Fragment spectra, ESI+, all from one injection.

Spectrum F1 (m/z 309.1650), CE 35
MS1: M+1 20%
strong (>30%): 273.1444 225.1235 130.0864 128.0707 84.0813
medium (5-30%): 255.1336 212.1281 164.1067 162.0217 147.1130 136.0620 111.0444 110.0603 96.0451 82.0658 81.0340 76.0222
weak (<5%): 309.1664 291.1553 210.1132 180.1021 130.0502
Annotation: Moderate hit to fructosyl-lysine, O=C(O)C(N)CCCCNCC(=O)C(O)C(O)C(O)CO; C12H24N2O7 as [M+H]+. The formula is firmer than the structure. (Carboxylic acids and derivatives). Retention 10.4 min.
Annotated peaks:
- 309.1664 = C12H25N2O7+ (precursor)
- 291.1553 = C12H23N2O6+ (H2O lost)
- 273.1444 = C12H21N2O5+ (2 H2O lost)
- 255.1336 = C12H19N2O4+ (3 H2O lost)
- 225.1235 = C11H17N2O3+ (CH8O4 lost)
- 212.1281 = C11H18NO3+ (CH7NO4 lost)
- 210.1132 = C11H16NO3+ (CH9NO4 lost)
- 180.1021 = C10H14NO2+
- 164.1067 = C10H14NO+
- 147.1130 = C6H15N2O2+
- 130.0864 = C6H12NO2+
- 128.0707 = C6H10NO2+
- 111.0444 = C6H7O2+
- 110.0603 = C6H8NO+
- 96.0451 = C5H6NO+
- 84.0813 = C5H10N+
- 82.0658 = C5H8N+
- 81.0340 = C5H5O+

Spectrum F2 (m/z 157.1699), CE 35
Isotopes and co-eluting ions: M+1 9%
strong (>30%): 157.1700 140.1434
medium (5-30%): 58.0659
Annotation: C9H21N2+; most likely C9H20N2 as [M+H]+. No structure assigned. Estimated probability 0.85. Retention 11.5 min.
Annotated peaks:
- 157.1700 = C9H21N2+ (precursor)
- 140.1434 = C9H18N+ (NH3 lost)
- 58.0659 = C3H8N+ (C6H13N lost)

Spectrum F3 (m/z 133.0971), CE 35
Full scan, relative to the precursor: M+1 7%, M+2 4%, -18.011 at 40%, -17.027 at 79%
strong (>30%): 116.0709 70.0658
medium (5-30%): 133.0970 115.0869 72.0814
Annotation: C5H13N2O2+; most likely C5H12N2O2 as [M+H]+. No structure assigned. Likely class: Carboxylic acids and derivatives. Estimated probability 0.99. Retention 11.2 min.
Annotated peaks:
- 133.0970 = C5H13N2O2+ (precursor)
- 116.0709 = C5H10NO2+ (NH3 lost)
- 115.0869 = C5H11N2O+ (H2O lost)
- 72.0814 = C4H10N+ (CH3NO2 lost)
- 70.0658 = C4H8N+ (CH5NO2 lost)
Candidates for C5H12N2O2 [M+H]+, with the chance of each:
- Ornithine, NCCCC(N)C(=O)O 50%
- not listed 50%

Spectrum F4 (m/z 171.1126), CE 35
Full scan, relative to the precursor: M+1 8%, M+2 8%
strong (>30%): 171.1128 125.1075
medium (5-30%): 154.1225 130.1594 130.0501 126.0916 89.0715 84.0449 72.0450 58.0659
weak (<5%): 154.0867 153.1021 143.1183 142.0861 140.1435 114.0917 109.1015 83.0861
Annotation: Composition C8H15N2O2+; not identified further. Estimated probability 0.99. Retention 10.7 min.
Annotated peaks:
- 171.1128 = C8H15N2O2+ (precursor)
- 154.0867 = C8H12NO2+ (NH3 lost)
- 143.1183 = C7H15N2O+ (CO lost)
- 126.0916 = C7H12NO+ (CH3NO lost)
- 125.1075 = C7H13N2+ (CH2O2 lost)
- 114.0917 = C6H12NO+ (C2H3NO lost)
- 89.0715 = C3H9N2O+ (C5H6O lost)
- 84.0449 = C4H6NO+ (C4H9NO lost)
- 83.0861 = C6H11+ (C2H4N2O2 lost)
- 72.0450 = C3H6NO+ (C5H9NO lost)
- 58.0659 = C3H8N+
Candidates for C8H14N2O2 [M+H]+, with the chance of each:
- 2-methyl-5-propan-2-yl-2,5-dihydropyrazine-3,6-diol, CC1N=C(O)C(C(C)C)N=C1O 10%
- 1,5-diazecane-2,6-dione, O=C1CCCCNC(=O)CCN1 5%
- not listed 85%

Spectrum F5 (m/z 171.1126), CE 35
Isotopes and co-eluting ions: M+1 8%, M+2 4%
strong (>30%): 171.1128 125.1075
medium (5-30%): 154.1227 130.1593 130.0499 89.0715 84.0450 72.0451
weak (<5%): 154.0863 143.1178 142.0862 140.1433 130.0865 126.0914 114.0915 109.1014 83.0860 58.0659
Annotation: Composition C8H15N2O2+; not identified further. Estimated probability 0.99. Retention 11.0 min.
Annotated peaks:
- 171.1128 = C8H15N2O2+ (precursor)
- 154.0863 = C8H12NO2+ (NH3 lost)
- 143.1178 = C7H15N2O+ (CO lost)
- 126.0914 = C7H12NO+ (CH3NO lost)
- 125.1075 = C7H13N2+ (CH2O2 lost)
- 114.0915 = C6H12NO+ (C2H3NO lost)
- 89.0715 = C3H9N2O+ (C5H6O lost)
- 84.0450 = C4H6NO+ (C4H9NO lost)
- 83.0860 = C6H11+ (C2H4N2O2 lost)
- 72.0451 = C3H6NO+ (C5H9NO lost)
- 58.0659 = C3H8N+
Candidates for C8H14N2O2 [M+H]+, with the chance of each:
- 2-methyl-5-propan-2-yl-2,5-dihydropyrazine-3,6-diol, CC1N=C(O)C(C(C)C)N=C1O 10%
- 1,5-diazecane-2,6-dione, O=C1CCCCNC(=O)CCN1 5%
- not listed 85%

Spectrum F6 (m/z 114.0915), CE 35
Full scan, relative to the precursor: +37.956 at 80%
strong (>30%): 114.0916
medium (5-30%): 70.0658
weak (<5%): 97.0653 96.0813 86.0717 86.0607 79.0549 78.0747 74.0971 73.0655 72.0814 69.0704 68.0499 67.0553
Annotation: Composition C6H12NO+; not identified further. Estimated probability 0.99. Retention 11.7 min.
Annotated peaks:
- 114.0916 = C6H12NO+ (precursor)
- 97.0653 = C6H9O+ (NH3 lost)
- 96.0813 = C6H10N+ (H2O lost)
- 86.0607 = C4H8NO+ (C2H4 lost)
- 79.0549 = C6H7+ (H2O + NH3 lost)
- 73.0655 = C4H9O+ (C2H3N lost)
- 72.0814 = C4H10N+ (C2H2O lost)
- 70.0658 = C4H8N+ (C2H4O lost)
- 69.0704 = C5H9+ (CH3NO lost)
- 68.0499 = C4H6N+ (C2H6O lost)
- 67.0553 = C5H7+ (CH5NO lost)

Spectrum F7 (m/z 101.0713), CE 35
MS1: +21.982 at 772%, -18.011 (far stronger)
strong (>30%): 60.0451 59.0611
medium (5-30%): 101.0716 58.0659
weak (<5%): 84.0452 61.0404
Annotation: Composition C4H9N2O+; not identified further. Estimated probability 1.00. Retention 11.2 min.
Annotated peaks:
- 101.0716 = C4H9N2O+ (precursor)
- 84.0452 = C4H6NO+ (NH3 lost)
- 60.0451 = C2H6NO+ (C2H3N lost)
- 59.0611 = C2H7N2+ (C2H2O lost)
- 58.0659 = C3H8N+ (HNCO lost)

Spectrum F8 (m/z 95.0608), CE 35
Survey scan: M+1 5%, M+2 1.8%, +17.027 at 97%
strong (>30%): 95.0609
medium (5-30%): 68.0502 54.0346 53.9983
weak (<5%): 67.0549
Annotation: Composition C5H7N2+; not identified further. Estimated probability 1.00. Retention 11.4 min.
Annotated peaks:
- 95.0609 = C5H7N2+ (precursor)
- 68.0502 = C4H6N+ (HCN lost)
- 54.0346 = C3H4N+ (C2H3N lost)

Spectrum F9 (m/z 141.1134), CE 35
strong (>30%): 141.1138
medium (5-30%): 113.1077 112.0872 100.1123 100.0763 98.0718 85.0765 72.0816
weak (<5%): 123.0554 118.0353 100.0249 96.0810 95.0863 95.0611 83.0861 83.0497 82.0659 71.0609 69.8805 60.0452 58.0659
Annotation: C6H13N4+; most likely C6H12N4 as [M+H]+. No structure assigned. Estimated probability 0.94. Retention 11.5 min.
Annotated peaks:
- 141.1138 = C6H13N4+ (precursor)
- 112.0872 = C5H10N3+ (CH3N lost)
- 98.0718 = C4H8N3+ (C2H5N lost)
- 95.0611 = C5H7N2+ (CH6N2 lost)
- 85.0765 = C4H9N2+ (C2H4N2 lost)
- 82.0659 = C5H8N+ (CH5N3 lost)
- 72.0816 = C4H10N+ (C2H3N3 lost)
- 71.0609 = C3H7N2+ (C3H6N2 lost)
- 58.0659 = C3H8N+ (C3H5N3 lost)
Candidates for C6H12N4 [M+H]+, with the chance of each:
- Methenamine, C1N2CN3CN1CN(C2)C3 30%
- 1,3,5,7-tetrazatricyclo[5.1.1.13,5]decane, C1N2CN1CN1CN(C1)C2 16%
- 1,2,3,4,5,6,7,8-octahydropyrazino[2,3-b]pyrazine, C1CNC2=C(N1)NCCN2 4%
- not listed 50%

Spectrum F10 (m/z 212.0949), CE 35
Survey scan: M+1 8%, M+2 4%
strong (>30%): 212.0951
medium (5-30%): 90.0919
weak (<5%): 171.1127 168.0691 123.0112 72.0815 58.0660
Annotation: Composition C7H18NO4S+; not identified further. Likely class: Organic sulfonic acids and derivatives. Estimated probability 1.00. Retention 11.4 min.
Annotated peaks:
- 212.0951 = C7H18NO4S+ (precursor)
- 168.0691 = C5H14NO3S+ (C2H4O lost)
- 123.0112 = C3H7O3S+ (C4H11NO lost)
- 90.0919 = C4H12NO+
- 72.0815 = C4H10N+
- 58.0660 = C3H8N+

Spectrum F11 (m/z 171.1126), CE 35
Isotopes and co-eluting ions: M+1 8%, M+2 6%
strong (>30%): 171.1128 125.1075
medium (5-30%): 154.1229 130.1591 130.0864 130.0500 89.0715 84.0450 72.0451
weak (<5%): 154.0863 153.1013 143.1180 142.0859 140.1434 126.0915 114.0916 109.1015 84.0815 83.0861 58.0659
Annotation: Composition C8H15N2O2+; not identified further. Estimated probability 0.99. Retention 11.4 min.
Annotated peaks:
- 171.1128 = C8H15N2O2+ (precursor)
- 154.0863 = C8H12NO2+ (NH3 lost)
- 143.1180 = C7H15N2O+ (CO lost)
- 130.0864 = C6H12NO2+ (C2H3N lost)
- 126.0915 = C7H12NO+ (CH3NO lost)
- 125.1075 = C7H13N2+ (CH2O2 lost)
- 114.0916 = C6H12NO+ (C2H3NO lost)
- 89.0715 = C3H9N2O+ (C5H6O lost)
- 84.0815 = C5H10N+ (C3H5NO2 lost)
- 84.0450 = C4H6NO+ (C4H9NO lost)
- 83.0861 = C6H11+ (C2H4N2O2 lost)
- 72.0451 = C3H6NO+ (C5H9NO lost)
- 58.0659 = C3H8N+
Candidates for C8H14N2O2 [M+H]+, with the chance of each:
- 2-methyl-5-propan-2-yl-2,5-dihydropyrazine-3,6-diol, CC1N=C(O)C(C(C)C)N=C1O 10%
- 1,5-diazecane-2,6-dione, O=C1CCCCNC(=O)CCN1 5%
- not listed 85%

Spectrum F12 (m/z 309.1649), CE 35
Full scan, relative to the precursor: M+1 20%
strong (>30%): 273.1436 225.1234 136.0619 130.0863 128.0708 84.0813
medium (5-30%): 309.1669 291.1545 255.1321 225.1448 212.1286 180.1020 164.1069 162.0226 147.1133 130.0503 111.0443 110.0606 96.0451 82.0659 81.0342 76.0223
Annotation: Level 3: C12H24N2O7 | [M+H]+ | fructosyl-lysine or isomer | NC(CCCCNCC(=O)C(O)C(O)C(O)CO)C(=O)O. Belongs to Organic acids and derivatives > Carboxylic acids and derivatives. Retention 11.0 min.
Annotated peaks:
- 309.1669 = C12H25N2O7+ (precursor)
- 291.1545 = C12H23N2O6+ (H2O lost)
- 273.1436 = C12H21N2O5+ (2 H2O lost)
- 225.1234 = C11H17N2O3+ (CH8O4 lost)
- 212.1286 = C11H18NO3+ (CH7NO4 lost)
- 180.1020 = C10H14NO2+
- 164.1069 = C10H14NO+
- 147.1133 = C6H15N2O2+
- 130.0863 = C6H12NO2+
- 128.0708 = C6H10NO2+
- 111.0443 = C6H7O2+
- 110.0606 = C6H8NO+
- 96.0451 = C5H6NO+
- 84.0813 = C5H10N+
- 82.0659 = C5H8N+
- 81.0342 = C5H5O+

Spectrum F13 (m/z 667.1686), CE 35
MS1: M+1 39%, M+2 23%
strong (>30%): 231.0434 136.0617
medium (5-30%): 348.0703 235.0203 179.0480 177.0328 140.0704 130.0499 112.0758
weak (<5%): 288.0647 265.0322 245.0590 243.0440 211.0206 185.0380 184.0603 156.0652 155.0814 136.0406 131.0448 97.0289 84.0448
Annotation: Unassigned. Retention 10.4 min.

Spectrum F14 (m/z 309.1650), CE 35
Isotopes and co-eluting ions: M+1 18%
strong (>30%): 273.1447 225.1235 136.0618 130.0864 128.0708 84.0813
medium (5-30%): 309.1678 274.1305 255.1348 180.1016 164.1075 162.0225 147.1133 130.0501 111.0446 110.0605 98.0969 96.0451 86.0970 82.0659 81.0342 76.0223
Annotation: [M+H]+ of C12H24N2O7. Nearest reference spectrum fructosyl-lysine, NC(CCCCNCC(=O)C(O)C(O)C(O)CO)C(=O)O; the fit is partial, so an isomer is as likely. Belongs to Organic acids and derivatives / Carboxylic acids and derivatives. Retention 11.4 min.
Annotated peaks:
- 309.1678 = C12H25N2O7+ (precursor)
- 273.1447 = C12H21N2O5+ (2 H2O lost)
- 255.1348 = C12H19N2O4+ (3 H2O lost)
- 225.1235 = C11H17N2O3+ (CH8O4 lost)
- 180.1016 = C10H14NO2+
- 164.1075 = C10H14NO+
- 147.1133 = C6H15N2O2+
- 130.0864 = C6H12NO2+
- 128.0708 = C6H10NO2+
- 111.0446 = C6H7O2+
- 110.0605 = C6H8NO+
- 98.0969 = C6H12N+
- 96.0451 = C5H6NO+
- 86.0970 = C5H12N+
- 84.0813 = C5H10N+
- 82.0659 = C5H8N+
- 81.0342 = C5H5O+

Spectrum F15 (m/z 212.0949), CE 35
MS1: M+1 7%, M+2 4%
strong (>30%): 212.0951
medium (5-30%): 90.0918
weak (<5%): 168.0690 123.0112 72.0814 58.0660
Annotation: Composition C7H18NO4S+; not identified further. Likely class: Organic sulfonic acids and derivatives. Estimated probability 1.00. Retention 10.7 min.
Annotated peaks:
- 212.0951 = C7H18NO4S+ (precursor)
- 168.0690 = C5H14NO3S+ (C2H4O lost)
- 123.0112 = C3H7O3S+ (C4H11NO lost)
- 90.0918 = C4H12NO+
- 72.0814 = C4H10N+
- 58.0660 = C3H8N+
Candidates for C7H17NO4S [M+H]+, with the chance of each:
- C[N+](C)(CCO)CCCS(=O)(=O)[O-] 30%
- not listed 70%

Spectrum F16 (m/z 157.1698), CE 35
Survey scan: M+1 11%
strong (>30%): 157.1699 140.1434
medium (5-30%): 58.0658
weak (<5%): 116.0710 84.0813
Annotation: C9H21N2+; most likely C9H20N2 as [M+H]+. No structure assigned. Estimated probability 0.86. Retention 11.8 min.
Annotated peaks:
- 157.1699 = C9H21N2+ (precursor)
- 140.1434 = C9H18N+ (NH3 lost)
- 58.0658 = C3H8N+ (C6H13N lost)

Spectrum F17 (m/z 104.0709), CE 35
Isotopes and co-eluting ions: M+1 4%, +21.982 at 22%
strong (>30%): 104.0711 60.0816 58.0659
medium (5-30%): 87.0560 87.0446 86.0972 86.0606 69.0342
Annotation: C4H10NO2+; most likely C4H9NO2 as [M+H]+. No structure assigned. Estimated probability 0.87. Retention 11.0 min.
Annotated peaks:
- 104.0711 = C4H10NO2+ (precursor)
- 87.0446 = C4H7O2+ (NH3 lost)
- 86.0606 = C4H8NO+ (H2O lost)
- 69.0342 = C4H5O+ (H2O + NH3 lost)
- 60.0816 = C3H10N+ (CO2 lost)
- 58.0659 = C3H8N+ (CH2O2 lost)

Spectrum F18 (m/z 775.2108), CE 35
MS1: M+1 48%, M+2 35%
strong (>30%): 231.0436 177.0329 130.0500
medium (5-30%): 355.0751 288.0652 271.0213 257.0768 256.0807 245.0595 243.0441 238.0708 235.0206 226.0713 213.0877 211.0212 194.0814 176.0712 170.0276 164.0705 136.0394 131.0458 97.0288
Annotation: Unknown. Retention 10.7 min.

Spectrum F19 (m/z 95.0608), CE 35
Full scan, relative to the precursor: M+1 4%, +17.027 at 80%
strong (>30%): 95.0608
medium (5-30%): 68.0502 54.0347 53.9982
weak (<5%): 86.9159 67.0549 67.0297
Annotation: Composition C5H7N2+; not identified further. Estimated probability 1.00. Retention 10.3 min.
Annotated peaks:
- 95.0608 = C5H7N2+ (precursor)
- 68.0502 = C4H6N+ (HCN lost)
- 67.0297 = C3H3N2+ (C2H4 lost)
- 54.0347 = C3H4N+ (C2H3N lost)

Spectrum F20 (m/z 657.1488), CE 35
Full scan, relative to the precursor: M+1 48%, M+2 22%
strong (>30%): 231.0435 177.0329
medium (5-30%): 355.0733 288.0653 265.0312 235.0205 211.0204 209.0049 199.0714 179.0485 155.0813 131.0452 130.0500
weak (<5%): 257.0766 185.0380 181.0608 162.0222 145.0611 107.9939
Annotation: Unassigned. Retention 10.5 min.

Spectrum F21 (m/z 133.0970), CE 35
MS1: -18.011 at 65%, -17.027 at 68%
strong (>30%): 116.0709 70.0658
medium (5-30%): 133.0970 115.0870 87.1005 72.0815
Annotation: C5H13N2O2+; most likely C5H12N2O2 as [M+H]+. No structure assigned. Likely class: Carboxylic acids and derivatives. Estimated probability 0.98. Retention 11.8 min.
Annotated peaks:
- 133.0970 = C5H13N2O2+ (precursor)
- 116.0709 = C5H10NO2+ (NH3 lost)
- 115.0870 = C5H11N2O+ (H2O lost)
- 72.0815 = C4H10N+ (CH3NO2 lost)
- 70.0658 = C4H8N+ (CH5NO2 lost)
Candidates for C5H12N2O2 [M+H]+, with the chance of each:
- Ornithine, NCCCC(N)C(=O)O 41%
- not listed 59%

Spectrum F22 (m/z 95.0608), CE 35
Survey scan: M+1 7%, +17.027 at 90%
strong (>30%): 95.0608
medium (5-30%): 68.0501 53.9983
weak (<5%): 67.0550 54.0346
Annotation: Composition C5H7N2+; not identified further. Estimated probability 1.00. Retention 11.9 min.
Annotated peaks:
- 95.0608 = C5H7N2+ (precursor)
- 68.0501 = C4H6N+ (HCN lost)
- 54.0346 = C3H4N+ (C2H3N lost)

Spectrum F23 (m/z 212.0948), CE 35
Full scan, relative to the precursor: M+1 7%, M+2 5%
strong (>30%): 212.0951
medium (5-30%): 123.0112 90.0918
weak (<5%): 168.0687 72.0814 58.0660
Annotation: Composition C7H18NO4S+; not identified further. Likely class: Organic sulfonic acids and derivatives. Estimated probability 1.00. Retention 11.8 min.
Annotated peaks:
- 212.0951 = C7H18NO4S+ (precursor)
- 168.0687 = C5H14NO3S+ (C2H4O lost)
- 123.0112 = C3H7O3S+ (C4H11NO lost)
- 90.0918 = C4H12NO+
- 72.0814 = C4H10N+
- 58.0660 = C3H8N+
Candidates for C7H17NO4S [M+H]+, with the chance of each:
- C[N+](C)(CCO)CCCS(=O)(=O)[O-] 30%
- not listed 70%

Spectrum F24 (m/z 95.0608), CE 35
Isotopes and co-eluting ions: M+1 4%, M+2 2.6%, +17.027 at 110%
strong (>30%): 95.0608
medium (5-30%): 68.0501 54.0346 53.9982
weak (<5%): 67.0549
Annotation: Composition C5H7N2+; not identified further. Estimated probability 1.00. Retention 11.0 min.
Annotated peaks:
- 95.0608 = C5H7N2+ (precursor)
- 68.0501 = C4H6N+ (HCN lost)
- 54.0346 = C3H4N+ (C2H3N lost)

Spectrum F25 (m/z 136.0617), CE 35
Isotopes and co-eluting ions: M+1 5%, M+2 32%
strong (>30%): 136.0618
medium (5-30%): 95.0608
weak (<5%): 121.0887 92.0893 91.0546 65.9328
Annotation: Unknown. Retention 10.2 min.

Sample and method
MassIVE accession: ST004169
